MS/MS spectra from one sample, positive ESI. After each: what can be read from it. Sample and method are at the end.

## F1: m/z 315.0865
121.065 4
137.023 77 C7H5O3+
149.060 8 C9H9O2+
167.071 4 C9H11O3+
179.070 100 C10H11O3+
255.210 4
Annotation: C17H15O6+; most likely C17H14O6 as [M+H]+. No structure assigned. (p = 0.75). Observed at 688 s.

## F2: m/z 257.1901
81.070 9 C6H9+
91.054 13 C7H7+
95.085 19 C7H11+
105.069 15 C8H9+
107.085 12 C8H11+
109.101 9 C8H13+
117.069 36 C9H9+
119.085 15 C9H11+
129.069 20 C10H9+
131.085 48 C10H11+
133.101 17 C10H13+
137.023 12
143.085 21 C11H11+
145.101 100 C11H13+
147.117 14 C11H15+
155.085 18 C12H11+
157.101 23 C12H13+
159.117 32 C12H15+
161.132 15 C12H17+
169.101 20 C13H13+
171.117 26 C13H15+
173.096 11 C12H13O+
173.132 12 C13H17+
183.117 24 C14H15+
197.132 21 C15H17+
210.140 8
239.179 11 C18H23+
257.191 13 precursor
Annotation: Composition C18H25O+; not identified further. (p = 1.00). Observed at 692 s.

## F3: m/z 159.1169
81.070 4 C6H9+
91.054 30 C7H7+
93.069 4 C7H9+
95.042 3
95.048 4
105.069 26 C8H9+
114.971 3
115.054 11 C9H7+
116.062 3
117.069 62 C9H9+
118.077 6
119.085 4 C9H11+
128.952 2
129.069 21 C10H9+
130.077 9
131.085 100 C10H11+
142.077 4
144.093 8
157.101 5
159.116 24 precursor
Annotation: Composition C12H15+; not identified further. (p = 1.00) Co-elutes with F2, which gives this ion as a fragment: possibly formed in the source. Observed at 692 s.

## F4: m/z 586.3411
85.028 3
135.116 4
175.147 4
189.163 12 C14H21+
195.948 3
199.147 8 C15H19+
203.142 16 C14H19O+
203.179 5 C15H23+
207.174 25 C14H23O+
215.180 5 C16H23+
221.153 5 C14H21O2+
297.116 5
343.118 6
351.164 4
397.168 7 C20H29O6S+
399.183 3
407.331 8
411.185 4
425.275 4
425.341 100 C29H45O2+
443.352 13 C29H47O3+
453.340 3
460.941 3
471.346 39
487.288 3
505.302 3
523.309 5
533.293 9
Annotation: C30H52NO8S+; most likely C30H48O8S as [M+NH4]+. No structure assigned. Class: Prenol lipids. (p = 0.97). Observed at 694 s.

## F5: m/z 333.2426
95.085 11 C7H11+
97.064 100 C6H9O+
109.064 79 C7H9O+
119.085 12 C9H11+
121.101 10 C9H13+
123.080 12 C8H11O+
131.085 8 C10H11+
133.101 14 C10H13+
145.101 16 C11H13+
147.117 17 C11H15+
157.101 8 C12H13+
159.117 20 C12H15+
161.132 10 C12H17+
171.116 12 C13H15+
173.132 17 C13H17+
175.148 14 C13H19+
187.148 11 C14H19+
189.163 14 C14H21+
197.132 10
199.148 8 C15H19+
201.163 44 C15H21+
211.148 9
213.164 9 C16H21+
253.195 16 C19H25+
271.206 17
279.211 14
297.221 23 C21H29O+
333.243 14 precursor
Annotation: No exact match. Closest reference: Testosterone, CC12CCC(=O)C=C1CCC1C2CCC2(C)C(O)CCC12 ([M+H]+ 289.2162), shifted by +44.0262 (+C2H4O). Formula C21H32O3, [M+H]+. The scaffold is a hypothesis. Observed at 694 s.

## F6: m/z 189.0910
91.054 19 C7H7+
95.049 10 C6H7O+
105.033 19 C7H5O+
105.069 18 C8H9+
107.049 100 C7H7O+
115.054 7 C9H7+
117.069 15 C9H9+
119.049 3
119.085 10 C9H11+
121.028 5 C7H5O2+
128.062 19 C10H8+•
129.070 4 C10H9+
131.085 3
132.057 3
133.064 14 C9H9O+
133.101 6 C10H13+
143.085 12 C11H11+
145.064 18 C10H9O+
146.072 5
147.044 4
147.080 9 C10H11O+
152.062 3
153.070 3
159.080 3
161.095 9 C11H13O+
171.080 11 C12H11O+
171.097 2
189.091 4 precursor
Annotation: Composition C12H13O2+; not identified further. (p = 1.00). Observed at 697 s.

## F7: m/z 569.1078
137.023 52 C7H5O3+
187.038 7 C11H7O3+
203.143 4
241.049 3
255.064 3
284.067 4
285.075 5 C16H13O5+
295.096 4
337.070 4
377.102 7
390.073 8
405.097 100 C23H17O7+
418.068 20 C23H14O8+•
425.341 11
433.091 85 C24H17O8+
453.096 7 C27H17O7+
464.088 3
471.346 3
479.112 22 C29H19O7+
480.084 3
481.092 6
492.083 5
495.107 27 C29H19O8+
508.078 8
523.102 63 C30H19O9+
525.118 5
536.073 37 C30H16O10+•
551.098 15
Annotation: C31H21O11+; most likely C31H20O11 as [M+H]+. No structure assigned. (p = 0.93). Observed at 698 s.

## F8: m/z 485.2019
85.028 5 C4H5O2+
93.070 2
97.028 3
105.018 2
105.069 4 C8H9+
109.028 2
117.069 3
119.085 7 C9H11+
127.038 6 C6H7O3+
131.085 4
133.101 6 C10H13+
145.101 3
147.117 58 C11H15+
149.059 12 C9H9O2+
149.132 30 C11H17+
159.028 4 C6H7O5+
159.116 6 C12H15+
163.075 5 C10H11O2+
173.132 23 C13H17+
175.148 11 C13H19+
183.116 2
185.132 2
189.127 5 C13H17O+
191.143 10 C13H19O+
201.127 31 C14H17O+
207.138 10 C13H19O2+
219.138 100 C14H19O2+
237.148 9 C14H21O3+
Annotation: Composition C23H33O11+; not identified further. (p = 0.93). Observed at 701 s.

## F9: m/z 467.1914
105.070 14 C8H9+
109.028 24 C6H5O2+
119.085 23 C9H11+
127.039 42 C6H7O3+
133.101 14 C10H13+
145.101 13 C11H13+
147.116 84 C11H15+
149.059 25 C9H9O2+
149.132 26 C11H17+
159.117 15 C12H15+
171.116 18 C13H15+
173.132 92 C13H17+
175.111 16 C12H15O+
175.148 30 C13H19+
183.116 17 C14H15+
185.132 18 C14H17+
189.127 20 C13H17O+
197.132 15 C15H17+
201.127 60 C14H17O+
213.128 16
217.122 25 C14H17O2+
219.138 100 C14H19O2+
231.139 12
247.133 31 C15H19O3+
249.148 15 C15H21O3+
255.139 12
281.153 12 C19H21O2+
327.157 12
Annotation: Composition C23H31O10+; not identified further. (p = 0.99). Observed at 701 s.

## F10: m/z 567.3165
81.033 8 C5H5O+
105.069 4
107.085 4 C8H11+
109.028 13 C6H5O2+
109.101 4 C8H13+
121.100 4 C9H13+
127.038 40 C6H7O3+
133.101 6 C10H13+
135.116 9 C10H15+
147.116 10 C11H15+
149.132 7 C11H17+
159.117 4 C12H15+
161.132 9 C12H17+
173.132 11 C13H17+
175.147 12 C13H19+
187.059 5 C8H11O5+
187.148 11 C14H19+
189.164 6 C14H21+
201.163 9 C15H21+
213.038 6 C9H9O6+
213.162 5 C16H21+
215.179 4
227.179 8 C17H23+
231.050 15 C9H11O7+
255.211 9
257.226 67 C19H29+
283.242 100 C21H31+
301.252 6 C21H33O+
Annotation: Composition C30H47O10+; not identified further. Class: Steroids and steroid derivatives. (p = 0.99). Observed at 703 s.

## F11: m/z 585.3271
85.028 7 C4H5O2+
95.085 4 C7H11+
97.028 3
105.018 7 C3H5O4+
109.028 4
109.101 3
127.038 14 C6H7O3+
135.117 6 C10H15+
147.116 4 C11H15+
149.132 7 C11H17+
159.117 4 C12H15+
161.133 5 C12H17+
163.148 3
173.132 5 C13H17+
175.148 6 C13H19+
187.148 8 C14H19+
189.164 5 C14H21+
201.163 6 C15H21+
213.164 4
215.179 4 C16H23+
227.179 6 C17H23+
231.050 6 C9H11O7+
241.195 3
255.210 5 C19H27+
257.226 31 C19H29+
283.242 100 C21H31+
301.253 18
567.126 7
Annotation: C30H49O11+; most likely C30H48O11 as [M+H]+. No structure assigned. (p = 0.93). Observed at 703 s.

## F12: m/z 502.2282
85.028 4
97.028 2
109.028 2
127.039 6 C6H7O3+
145.049 3
147.116 29 C11H15+
149.059 5 C9H9O2+
149.132 23 C11H17+
159.028 4 C6H7O5+
173.132 10 C13H17+
175.148 6 C13H19+
191.143 7 C13H19O+
201.127 13 C14H17O+
207.138 5 C13H19O2+
219.138 100 C14H19O2+
237.148 22 C14H21O3+
Annotation: C23H36NO11+; most likely C23H32O11 as [M+NH4]+. No structure assigned. (p = 0.98). Observed at 703 s.

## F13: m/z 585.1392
137.023 3
255.064 2
283.241 4
285.075 8 C16H13O5+
351.050 4 C19H11O7+
390.072 3
415.081 27 C24H15O7+
416.088 11 C24H16O7+•
431.112 40 C25H19O7+
449.123 5 C25H21O8+
535.101 5 C31H19O9+
552.106 6
567.128 100 C32H23O10+
Annotation: C32H25O11+; most likely C32H24O11 as [M+H]+. No structure assigned. (p = 0.71). Observed at 705 s.

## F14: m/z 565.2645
95.085 10 C7H11+
109.028 13 C6H5O2+
119.085 10 C9H11+
127.038 25 C6H7O3+
133.100 11 C10H13+
145.101 11 C11H13+
147.116 13 C11H15+
163.111 10 C11H15O+
169.101 12 C13H13+
171.116 16 C13H15+
173.132 12 C13H17+
183.116 10 C14H15+
189.126 13 C13H17O+
197.132 14 C15H17+
211.148 11 C16H19+
213.164 10 C16H21+
225.163 18 C17H21+
227.179 15 C17H23+
237.163 21 C18H21+
239.179 20 C18H23+
243.173 18 C17H23O+
245.189 11 C17H25O+
253.195 17
257.190 35 C18H25O+
269.190 31 C19H25O+
281.189 18 C20H25O+
287.200 100 C19H27O2+
299.200 16 C20H27O2+
Annotation: Best ion formula, uncertain: C29H41O11+. (p = 0.81). Observed at 705 s.

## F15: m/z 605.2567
167.031 3
227.053 6 C8H12NaO6+
263.254 3
271.042 29 C9H12NaO8+
289.053 9 C9H14NaO9+
327.194 5 C21H27O3+
357.153 4 C17H25O8+
357.203 100 C20H30NaO4+
519.263 3
531.258 5 C29H39O9+
561.269 8
575.245 9 C28H40NaO11+
575.510 2
596.212 2
605.258 11 precursor
Annotation: C29H42NaO12+; most likely C29H42O12 as [M+Na]+. No structure assigned. Class: Prenol lipids. (p = 0.98). Observed at 705 s.

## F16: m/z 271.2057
81.070 27 C6H9+
95.085 54 C7H11+
107.085 40 C8H11+
109.101 22 C8H13+
119.085 29 C9H11+
121.101 22 C9H13+
133.100 22 C10H13+
143.085 19 C11H11+
145.101 53 C11H13+
147.117 33 C11H15+
157.101 40 C12H13+
159.117 17 C12H15+
161.132 26 C12H17+
169.101 27 C13H13+
171.116 66 C13H15+
173.132 29 C13H17+
183.116 21 C14H15+
185.133 20
185.892 17
187.147 24 C14H19+
197.132 47 C15H17+
211.148 31 C16H19+
213.126 33 C15H17O+
213.163 21 C16H21+
225.164 21
227.179 100 C17H23+
253.196 48
271.205 45 precursor
Annotation: Composition C19H27O+; not identified further. (p = 1.00). Observed at 709 s.

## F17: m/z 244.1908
81.069 62 C6H9+
83.085 69 C6H11+
84.081 6 C5H10N+
86.060 9 C4H8NO+
93.069 34 C7H9+
95.085 73 C7H11+
96.080 9 C6H10N+
97.064 18 C6H9O+
97.101 60 C7H13+
100.075 19 C5H10NO+
107.085 51 C8H11+
109.101 13 C8H13+
110.096 14 C7H12N+
111.080 22 C7H11O+
114.091 14 C6H12NO+
121.101 54 C9H13+
123.117 6 C9H15+
124.112 20 C8H14N+
125.096 11 C8H13O+
131.085 16 C10H11+
135.116 7 C10H15+
138.127 15 C9H16N+
156.175 13 C10H22N+
163.148 45 C12H19+
173.132 11 C13H17+
180.174 100 C12H22N+
181.158 9 C12H21O+
226.181 8
Annotation: Composition C13H26NO3+; not identified further. Class: Fatty Acyls. (p = 1.00). Observed at 713 s.

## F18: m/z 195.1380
81.033 14 C5H5O+
81.069 100 C6H9+
83.049 15 C5H7O+
83.085 8 C6H11+
85.064 3
91.054 67 C7H7+
93.069 79 C7H9+
95.049 17 C6H7O+
95.085 46 C7H11+
97.064 10 C6H9O+
105.069 30 C8H9+
107.085 40 C8H11+
109.064 8 C7H9O+
109.101 5 C8H13+
111.080 4 C7H11O+
117.069 21 C9H9+
119.085 4 C9H11+
121.064 6 C8H9O+
121.101 8 C9H13+
129.069 4
131.085 29 C10H11+
133.101 33 C10H13+
135.080 5 C9H11O+
135.116 26 C10H15+
149.132 7 C11H17+
151.111 4
159.116 9 C12H15+
177.127 3
Annotation: Composition C12H19O2+; not identified further. (p = 1.00). Observed at 714 s.

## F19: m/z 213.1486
81.069 100 C6H9+
83.049 6 C5H7O+
83.085 15 C6H11+
85.065 7 C5H9O+
91.054 32 C7H7+
93.069 62 C7H9+
95.049 10 C6H7O+
95.085 37 C7H11+
97.064 12 C6H9O+
105.069 10 C8H9+
107.085 44 C8H11+
111.080 6 C7H11O+
117.069 11 C9H9+
121.101 12 C9H13+
121.111 4
123.117 6 C9H15+
131.085 13 C10H11+
133.101 17 C10H13+
135.116 11 C10H15+
142.077 14
149.132 9 C11H17+
157.100 9
159.117 12 C12H15+
185.096 6
Annotation: Composition C12H21O3+; not identified further. (p = 1.00). Observed at 714 s.

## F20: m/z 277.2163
81.069 57 C6H9+
83.085 13 C6H11+
91.054 38 C7H7+
93.069 100 C7H9+
95.049 21 C6H7O+
95.085 48 C7H11+
97.064 12 C6H9O+
105.069 37 C8H9+
107.085 67 C8H11+
109.064 14 C7H9O+
109.101 25 C8H13+
111.080 24 C7H11O+
117.069 12 C9H9+
119.085 37 C9H11+
121.101 47 C9H13+
131.085 11 C10H11+
133.101 35 C10H13+
135.116 32 C10H15+
143.085 11 C11H11+
145.101 20 C11H13+
147.117 29 C11H15+
149.132 17 C11H17+
151.111 25 C10H15O+
161.132 22 C12H17+
163.111 30 C11H15O+
165.127 13 C11H17O+
175.148 12 C13H19+
277.216 30 precursor
Annotation: Composition C18H29O2+; not identified further. (p = 1.00). Observed at 715 s.

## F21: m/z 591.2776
86.992 3
124.877 4
144.843 3
185.042 3
187.872 3
245.063 26 C8H14NaO7+
255.265 4
271.042 8 C9H12NaO8+
289.052 53 C9H14NaO9+
294.218 3
343.224 8
505.277 18
517.276 15 C27H42NaO8+
521.438 4
547.287 100 C28H44NaO9+
561.264 5 C28H42NaO10+
573.270 5
589.170 4
591.278 73 precursor
Annotation: C29H44NaO11+; most likely C29H44O11 as [M+Na]+. No structure assigned. (p = 0.96). Observed at 715 s.

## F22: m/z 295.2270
81.070 96 C6H9+
83.049 27 C5H7O+
83.085 47 C6H11+
91.054 53 C7H7+
93.070 100 C7H9+
95.049 34 C6H7O+
95.085 73 C7H11+
97.064 34 C6H9O+
97.101 31 C7H13+
105.070 54 C8H9+
107.085 71 C8H11+
109.065 22 C7H9O+
109.101 44 C8H13+
111.080 48 C7H11O+
119.085 51 C9H11+
121.101 44 C9H13+
125.096 23 C8H13O+
131.085 21 C10H11+
133.101 66 C10H13+
135.117 32 C10H15+
145.101 23 C11H13+
147.117 67 C11H15+
151.112 95 C10H15O+
161.132 31 C12H17+
163.112 37 C11H15O+
165.127 80 C11H17O+
179.143 25 C12H19O+
277.217 35
Annotation: Composition C18H31O3+; not identified further. (p = 1.00). Observed at 716 s.

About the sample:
Organism or sample type: Sorghum bicolor
Acquired on: Orbitrap Fusion
Study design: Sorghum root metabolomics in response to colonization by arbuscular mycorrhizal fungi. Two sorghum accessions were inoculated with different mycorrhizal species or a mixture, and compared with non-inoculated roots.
Sample metadata: strain: accession PI29; material: root; method: HSS T3 reversed-phase LC, positive ESI, Orbitrap Fusion
Dataset: Sorghum Root Metabolomics
Tags: Sorghum, root, plant
